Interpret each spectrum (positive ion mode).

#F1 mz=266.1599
peak_list = [(85.028, 4, "C4H5O2+"), (87.044, 6, "C4H7O2+"), (99.044, 2, "C5H7O2+"), (104.106, 44, "C5H14NO+"), (127.039, 3, "C6H7O3+"), (266.160, 100, "C11H24NO6+ precursor")]
Annotation: Composition C11H24NO6+; not identified further. Likely class: Organooxygen compounds. Estimated probability 1.00. RT 1.6 min.

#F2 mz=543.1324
peak_list = [(124.956, 6), (232.787, 5), (329.024, 5), (363.066, 13), (381.079, 100, "C15H18NaO10+"), (445.301, 5), (543.132, 66, "C21H28NaO15+ precursor")]
Annotation: Composition C21H28NaO15+; not identified further. Estimated probability 0.90. RT 1.7 min.

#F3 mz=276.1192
peak_list = [(84.044, 78, "C4H6NO+"), (101.071, 5, "C4H9N2O+"), (102.055, 6), (130.049, 100, "C5H8NO3+"), (131.950, 7), (144.958, 6), (147.076, 6, "C5H11N2O3+"), (168.065, 14, "C8H10NO3+"), (169.965, 6), (187.976, 4), (195.076, 7), (196.059, 6, "C9H10NO4+ (loss of CH8N2O2)")]
Annotation: Putatively gamma-Glutamylglutamine (C10H17N3O6, [M+H]+): C(CC(N)=O)C(NC(=O)CCC(N)C(=O)O)C(=O)O. Class: Organic acids and derivatives > Carboxylic acids and derivatives. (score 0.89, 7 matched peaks). RT 1.7 min.

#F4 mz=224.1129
peak_list = [(86.060, 100, "C4H8NO+"), (98.060, 5, "C5H8NO+"), (100.075, 8, "C5H10NO+"), (103.038, 6, "C4H7O3+"), (104.070, 93, "C4H10NO2+"), (110.060, 5, "C6H8NO+"), (116.070, 9, "C5H10NO2+"), (128.070, 24, "C6H10NO2+ (loss of C2H8O4)"), (132.065, 12, "C5H10NO3+ (loss of C3H8O3)"), (142.032, 4), (146.081, 24, "C6H12NO3+ (loss of C2H6O3)"), (164.091, 28, "C6H14NO4+ (loss of C2H4O2)"), (206.139, 6), (211.040, 4)]
Annotation: Composition C8H18NO6+; not identified further. Estimated probability 0.99. RT 1.7 min.

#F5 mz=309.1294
peak_list = [(84.044, 21, "C4H6NO+"), (102.055, 25, "C4H8NO2+"), (126.054, 17, "C6H8NO2+"), (130.049, 100, "C5H8NO3+"), (147.076, 11, "C5H11N2O3+"), (150.055, 16, "C8H8NO2+"), (162.076, 23, "C6H12NO4+"), (168.066, 19, "C8H10NO3+"), (172.060, 12, "C7H10NO4+"), (178.050, 16, "C9H8NO3+"), (180.087, 13, "C6H14NO5+"), (184.060, 9, "C8H10NO4+"), (186.076, 25, "C8H12NO4+"), (196.060, 26, "C9H10NO4+")]
Annotation: Likely formula C11H20N2O8 ([M+H]+, ion C11H21N2O8+). Estimated probability 0.99. RT 1.8 min.
Ranked candidates for C11H20N2O8 [M+H]+: NC(=O)CCC(NC1OC(CO)C(O)C(O)C1O)C(=O)O: 0.10 | something else: 0.90

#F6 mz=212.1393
peak_list = [(98.060, 43, "C5H8NO+"), (114.102, 36, "C5H12N3+ (loss of C5H6O2)"), (124.075, 15, "C7H10NO+ (loss of C3H8N2O)"), (125.071, 6, "C6H9N2O+ (loss of C4H9NO)"), (125.094, 12), (138.102, 5, "C7H12N3+ (loss of C3H6O2)"), (142.086, 89, "C7H12NO2+ (loss of C3H6N2)"), (153.055, 5), (159.103, 5), (169.097, 29, "C8H13N2O2+ (loss of C2H5N)"), (179.070, 4), (187.210, 4), (194.128, 11, "C10H16N3O+ (loss of H2O)"), (212.139, 100, "C10H18N3O2+ precursor")]
Annotation: Composition C10H18N3O2+; not identified further. Estimated probability 0.99. RT 1.8 min.

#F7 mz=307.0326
peak_list = [(84.044, 10, "C4H6NO+"), (85.028, 10, "C4H5O2+"), (97.028, 14, "C5H5O2+"), (98.984, 54, "H4O4P+"), (108.044, 9, "C6H6NO+"), (113.034, 100, "C4H5N2O2+"), (136.039, 68, "C7H6NO2+"), (148.039, 27, "C8H6NO2+"), (164.994, 13, "C4H6O5P+"), (166.049, 10, "C8H8NO3+"), (168.065, 12, "C8H10NO3+"), (179.045, 54, "C8H7N2O3+"), (195.005, 23, "C5H8O6P+"), (254.065, 9)]
Annotation: Composition C9H12N2O8P+; not identified further. Estimated probability 0.99. RT 1.8 min.
Ranked candidates for C9H11N2O8P [M+H]+: O=C1CC2OCC3OC(C4OP(=O)(O)OC34)N2C(=O)N1: 0.11 | O=c1ccn2c(n1)OC1C(OP(=O)(O)O)C(CO)OC12 (in silico): 0.04 | something else: 0.85

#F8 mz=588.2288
peak_list = [(119.049, 5, "C8H7O+"), (123.044, 16, "C7H7O2+"), (132.102, 8, "C6H14NO2+"), (136.063, 7), (136.075, 42, "C8H10NO+"), (146.081, 8, "C6H12NO3+"), (147.044, 4, "C9H7O2+"), (163.096, 6, "C7H15O4+"), (165.054, 100, "C9H9O3+"), (182.081, 43, "C9H12NO3+")]
Annotation: Ion formula probably C26H38NO14+. This ion alone may not settle the call. Estimated probability 0.77. RT 1.9 min.

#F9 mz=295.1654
peak_list = [(84.080, 18, "C5H10N+"), (114.128, 4, "C7H16N+"), (120.080, 8, "C8H10N+"), (121.028, 100, "C7H5O2+"), (130.086, 22, "C6H12NO2+"), (130.122, 6, "C7H16NO+"), (175.144, 37, "C8H19N2O2+"), (295.165, 5, "C15H23N2O4+ precursor")]
Annotation: Likely formula C15H22N2O4 ([M+H]+, ion C15H23N2O4+). Estimated probability 0.97. RT 1.9 min.

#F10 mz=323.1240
peak_list = [(131.049, 14, "C9H7O+"), (173.059, 8, "C11H9O2+"), (176.047, 14, "C10H8O3+•"), (191.070, 100, "C11H11O3+"), (218.080, 9, "C12H12NO3+")]
Annotation: Likely formula C15H18N2O6 ([M+H]+, ion C15H19N2O6+). Likely class: Carboxylic acids and derivatives. Estimated probability 0.71. RT 1.9 min.

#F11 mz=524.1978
peak_list = [(100.112, 36), (119.048, 7, "C8H7O+"), (123.044, 15, "C7H7O2+"), (125.128, 6), (136.075, 50), (162.073, 6), (165.054, 100, "C9H9O3+"), (182.081, 71, "C9H12NO3+"), (439.520, 7), (495.317, 7)]
Annotation: Precursor ion composition C21H34NO14+; no structure assigned. RT 1.9 min.

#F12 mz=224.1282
peak_list = [(90.891, 5), (91.054, 25, "C7H7+"), (93.069, 71, "C7H9+"), (95.049, 21, "C6H7O+"), (119.049, 44, "C8H7O+"), (121.064, 19, "C8H9O+"), (123.044, 100, "C7H7O2+"), (147.044, 30, "C9H7O2+ (loss of C3H11NO)"), (162.055, 28, "C9H8NO2+ (loss of C3H10O)"), (165.054, 39, "C9H9O3+ (loss of C3H9N)")]
Annotation: Composition C12H18NO3+; not identified further. Estimated probability 1.00. RT 2.7 min.

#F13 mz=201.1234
peak_list = [(86.023, 27, "C3H4NO2+"), (86.096, 26, "C5H12N+"), (96.044, 17, "C5H6NO+"), (96.080, 100, "C6H10N+"), (98.096, 11, "C6H12N+"), (100.039, 20, "C4H6NO2+"), (112.111, 11, "C7H14N+ (loss of C2H3NO3)"), (124.075, 24, "C7H10NO+ (loss of C2H7NO2)"), (138.091, 11, "C8H12NO+ (loss of CH5NO2)"), (142.049, 13, "C6H8NO3+ (loss of C3H9N)"), (142.086, 38, "C7H12NO2+ (loss of C2H5NO)"), (155.117, 7, "C8H15N2O+ (loss of CH2O2)"), (156.102, 8, "C8H14NO2+ (loss of CH3NO)"), (184.097, 8, "C9H14NO3+ (loss of NH3)")]
Annotation: Likely formula C9H16N2O3 ([M+H]+, ion C9H17N2O3+). Estimated probability 0.77. RT 2.8 min.
Ranked candidates for C9H16N2O3 [M+H]+: CCCC=CNC(CC(N)=O)C(=O)O (in silico): 0.12 | 2-(2-methylpropyl)-6-oxo-1,3-diazinane-4-carboxylic acid, CC(C)CC1NC(=O)CC(C(=O)O)N1: 0.04 | NC(=O)CC(NC1CCCC1)C(=O)O: 0.03 | something else: 0.81

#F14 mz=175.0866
peak_list = [(84.088, 6), (130.065, 100, "C9H8N+ (loss of CH3NO)"), (132.044, 83, "C8H6NO+ (loss of C2H5N)"), (157.076, 16, "C10H9N2+ (loss of H2O)"), (158.060, 34, "C10H8NO+ (loss of NH3)")]
Annotation: Composition C10H11N2O+; not identified further. Estimated probability 1.00. RT 2.9 min.

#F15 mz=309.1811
peak_list = [(121.028, 100, "C7H5O2+"), (130.086, 5, "C6H12NO2+"), (250.108, 6), (309.181, 20, "C16H25N2O4+ precursor")]
Annotation: Composition C16H25N2O4+; not identified further. Estimated probability 0.99. RT 3.1 min.

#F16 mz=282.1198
peak_list = [(134.096, 5, "C9H12N+"), (150.077, 100, "C6H8N5+")]
Annotation: Composition C11H16N5O4+; not identified further. Estimated probability 0.99. RT 3.1 min.

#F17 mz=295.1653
peak_list = [(84.080, 16, "C5H10N+"), (114.127, 5, "C7H16N+"), (121.028, 100, "C7H5O2+"), (130.086, 22, "C6H12NO2+"), (130.122, 6, "C7H16NO+"), (175.144, 38, "C8H19N2O2+"), (295.165, 7, "C15H23N2O4+ precursor")]
Annotation: Likely formula C15H22N2O4 ([M+H]+, ion C15H23N2O4+). Estimated probability 0.98. RT 3.1 min.

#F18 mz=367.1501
peak_list = [(144.080, 40, "C10H10N+"), (156.080, 48, "C11H10N+"), (168.081, 20, "C12H10N+"), (170.060, 37, "C11H8NO+"), (182.060, 15, "C12H8NO+"), (184.075, 48, "C12H10NO+"), (188.070, 28, "C11H10NO2+"), (202.086, 44, "C12H12NO2+"), (212.070, 24), (229.097, 26, "C13H13N2O2+"), (230.081, 100, "C13H12NO3+"), (254.081, 17, "C15H12NO3+"), (258.112, 17, "C15H16NO3+"), (332.112, 17, "C17H18NO6+ (loss of H2O + NH3)")]
Annotation: Formula C17H22N2O7 ([M+H]+), rings plus double bonds: 8. No structure assigned. RT 3.2 min.

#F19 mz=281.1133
peak_list = [(84.044, 17, "C4H6NO+"), (107.049, 27, "C7H7O+"), (130.050, 7, "C5H8NO3+"), (134.060, 100, "C8H8NO+"), (135.043, 11, "C8H7O2+"), (152.070, 8, "C8H10NO2+"), (190.086, 14, "C11H12NO2+ (loss of C2H5NO3)")]
Annotation: Likely formula C13H16N2O5 ([M+H]+, ion C13H17N2O5+). Likely class: Carboxylic acids and derivatives. Estimated probability 0.98. RT 3.4 min.
Ranked candidates for C13H16N2O5 [M+H]+: NC(CCC(=O)NCc1ccc(C(=O)O)cc1)C(=O)O: 0.20 | NC(CCC(=O)NCC(=O)c1ccc(O)cc1)C(=O)O (in silico): 0.13 | 2-[[4-(aminomethyl)benzoyl]amino]pentanedioic acid, NCc1ccc(C(=O)NC(CCC(=O)O)C(=O)O)cc1: 0.04 | something else: 0.63

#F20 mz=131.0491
peak_list = [(89.939, 9), (90.947, 8), (95.049, 44), (103.054, 100, "C8H7+ (loss of CO)"), (105.044, 10), (107.950, 13), (125.961, 23)]
Annotation: Composition C9H7O+; not identified further. Estimated probability 1.00. RT 3.6 min.

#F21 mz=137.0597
peak_list = [(81.070, 5, "C6H9+ (loss of C2O2)"), (91.054, 11, "C7H7+ (loss of CH2O2)"), (94.041, 12, "C6H6O+•"), (107.049, 9, "C7H7O+ (loss of CH2O)"), (121.028, 100, "C7H5O2+ (loss of CH4)"), (122.036, 14, "C7H6O2+•"), (137.059, 21, "C8H9O2+ precursor")]
Annotation: Likely formula C8H8O2 ([M+H]+, ion C8H9O2+). Estimated probability 1.00. RT 3.6 min.
Ranked candidates for C8H8O2 [M+H]+: 4-Hydroxyphenylacetaldehyde, O=CCc1ccc(O)cc1: 0.14 | 2'-Hydroxyacetophenone, CC(=O)c1ccccc1O: 0.03 | 2-Methoxybenzaldehyde, COc1ccccc1C=O: 0.03 | something else: 0.80

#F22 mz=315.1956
peak_list = [(155.085, 23, "C12H11+"), (159.117, 17, "C12H15+"), (171.117, 19, "C13H15+"), (185.132, 16, "C14H17+"), (195.116, 18), (209.132, 25, "C16H17+"), (211.148, 49, "C16H19+"), (213.164, 19, "C16H21+"), (223.148, 22, "C17H19+ (loss of C3H8O3)"), (241.195, 40, "C18H25+ (loss of C2H2O3)"), (251.179, 89, "C19H23+ (loss of CH2O2 + H2O)"), (269.154, 18), (269.190, 100, "C19H25O+ (loss of CH2O2)"), (297.184, 17, "C20H25O2+ (loss of H2O)")]
Annotation: Level 3: related to the [M+H-H2O]+ ion of 4-hydroxy-6-(hydroxymethyl)-10-methyl-3-methylidene-3a,4,5,8,9,11a-hexahydrocyclodeca[b]furan-2-one, C=C1C(=O)OC2C=C(C)CCC=C(CO)CC(O)C12, with +C5H8 (+68.0626 Da). Ion formula C20H27O3+. Treat the relationship as a lead only. RT 4.8 min.

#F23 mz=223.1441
peak_list = [(120.080, 100, "C8H10N+"), (121.065, 11, "C8H9O+")]
Annotation: Composition C12H19N2O2+; not identified further. Estimated probability 0.99. RT 5.6 min.

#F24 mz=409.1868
peak_list = [(118.065, 7, "C8H8N+"), (144.081, 7, "C10H10N+"), (146.060, 29, "C9H8NO+"), (159.092, 5, "C10H11N2+"), (188.070, 100, "C11H10NO2+")]
Annotation: Composition C22H25N4O4+; not identified further. Likely class: Indoles and derivatives. Estimated probability 0.99. RT 5.7 min.
Ranked candidates for C11H12N2O2 [2M+H]+: Tryptophan, NC(Cc1c[nH]c2ccccc12)C(=O)O: 0.30 | something else: 0.70

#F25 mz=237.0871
peak_list = [(116.849, 4), (118.065, 11, "C8H8N+"), (120.080, 48, "C8H10N+"), (122.915, 4), (136.075, 12, "C8H10NO+"), (146.060, 100, "C9H8NO+ (loss of C2H5NO3)"), (148.039, 5, "C8H6NO2+ (loss of C3H7NO2)"), (174.054, 19, "C10H8NO2+ (loss of CH5NO2)"), (214.846, 4)]
Annotation: Likely formula C11H12N2O4 ([M+H]+, ion C11H13N2O4+). Estimated probability 0.87. RT 5.7 min.
Ranked candidates for C11H12N2O4 [M+H]+: 3-(3-hydroxy-2-oxo-2,3-dihydro-1H-indol-3-yl)-alanine, NC(CC1(O)C(=O)Nc2ccccc21)C(=O)O: 0.40 | something else: 0.60

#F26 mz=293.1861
peak_list = [(84.080, 9, "C5H10N+"), (105.033, 100, "C7H5O+"), (132.063, 5), (155.972, 4), (188.107, 13, "C12H14NO+"), (216.102, 5, "C13H14NO2+ (loss of C3H11NO)"), (234.112, 6, "C13H16NO3+ (loss of C3H9N)"), (244.830, 5), (293.186, 20, "C16H25N2O3+ precursor")]
Annotation: Likely formula C16H25N2O3 ([M]+, ion C16H25N2O3+). Estimated probability 0.86. RT 5.7 min.
Ranked candidates for C16H25N2O3 [M]+: C[N+](C)(C)CCCCC(NC(=O)c1ccccc1)C(=O)O (in silico): 0.15 | something else: 0.85

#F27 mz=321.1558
peak_list = [(147.044, 100, "C9H7O2+"), (158.092, 5, "C6H12N3O2+"), (175.119, 15, "C6H15N4O2+")]
Annotation: Likely formula C15H20N4O4 ([M+H]+, ion C15H21N4O4+). Estimated probability 1.00. RT 5.8 min.
Ranked candidates for C15H20N4O4 [M+H]+: N=C(N)NCCCC(NC(=O)C=Cc1ccc(O)cc1)C(=O)O (in silico): 0.11 | NC(N)=NCCCC(N)C(=O)OC(=O)C=Cc1ccc(O)cc1: 0.04 | N=C(NCCCC(N)C(=O)O)NC(=O)C=Cc1ccc(O)cc1 (in silico): 0.04 | something else: 0.81

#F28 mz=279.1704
peak_list = [(84.080, 23, "C5H10N+"), (105.033, 100, "C7H5O+"), (114.128, 7, "C7H16N+"), (130.122, 7, "C7H16NO+"), (188.108, 7), (279.167, 11, "C15H23N2O3+ precursor")]
Annotation: Composition C15H23N2O3+; not identified further. Estimated probability 0.99. RT 5.8 min.
Ranked candidates for C15H22N2O3 [M+H]+: ethyl (2S)-6-amino-2-benzamidohexanoate, CCOC(=O)C(CCCCN)NC(=O)c1ccccc1: 0.07 | CN(C)CCCCC(NC(=O)c1ccccc1)C(=O)O (in silico): 0.06 | something else: 0.87

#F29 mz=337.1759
peak_list = [(144.102, 4, "C7H14NO2+"), (145.028, 29, "C9H5O2+"), (177.055, 100, "C10H9O3+")]
Annotation: Likely formula C17H24N2O5 ([M+H]+, ion C17H25N2O5+). Estimated probability 1.00. RT 6.9 min.

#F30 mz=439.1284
peak_list = [(84.044, 6, "C4H6NO+"), (116.016, 12, "C4H6NOS+"), (130.049, 10, "C5H8NO3+"), (132.044, 52, "C8H6NO+"), (142.032, 9, "C6H8NOS+"), (144.011, 21, "C5H6NO2S+"), (161.071, 10, "C9H9N2O+"), (162.021, 100, "C5H8NO3S+"), (170.027, 7, "C7H8NO2S+"), (179.048, 68), (190.032, 4, "C10H8NOS+"), (207.058, 15, "C10H11N2OS+"), (233.059, 10), (245.059, 9)]
Annotation: Likely formula C18H22N4O7S ([M+H]+, ion C18H23N4O7S+). Likely class: Carboxylic acids and derivatives. Estimated probability 0.94. RT 7.1 min.

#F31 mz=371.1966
peak_list = [(103.054, 12, "C8H7+"), (105.069, 11, "C8H9+"), (131.049, 7, "C9H7O+"), (136.075, 32, "C8H10NO+"), (162.055, 100, "C9H8NO2+"), (165.055, 11, "C9H9O3+"), (182.081, 11, "C9H12NO3+"), (208.061, 26, "C10H10NO4+"), (221.097, 7), (238.123, 9, "C16H16NO+"), (266.118, 18), (270.113, 7), (284.129, 11), (371.198, 42, "C21H27N2O4+ precursor")]
Annotation: Composition C21H27N2O4+; not identified further. Estimated probability 0.99. RT 8.1 min.

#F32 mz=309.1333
peak_list = [(117.033, 12, "C8H5O+"), (145.028, 94, "C9H5O2+"), (149.060, 7, "C9H9O2+"), (177.055, 100, "C10H9O3+")]
Annotation: Likely formula C16H20O6 ([M+H]+, ion C16H21O6+). Likely class: Cinnamic acids and derivatives. Estimated probability 0.97. RT 8.1 min.
Ranked candidates for C16H20O6 [M+H]+: COc1cc(C=CC(=O)OCCCCCC(=O)O)ccc1O: 0.09 | COc1cc(C=CC(=O)OC(CC(C)C)C(=O)O)ccc1O (in silico): 0.05 | something else: 0.86

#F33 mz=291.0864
peak_list = [(161.059, 9, "C10H9O2+"), (174.031, 5), (189.054, 100, "C11H9O3+"), (203.107, 7), (207.065, 12, "C11H11O4+ (loss of C4H4O2)")]
Annotation: Composition C15H15O6+; not identified further. Estimated probability 1.00. RT 8.3 min.

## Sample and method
Organism: Sorghum bicolor
Mass spectrometer: Orbitrap Fusion
Strain: accession PI29
Material: root
Method: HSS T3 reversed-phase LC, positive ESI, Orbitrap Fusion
Study: Sorghum Root Metabolomics
MassIVE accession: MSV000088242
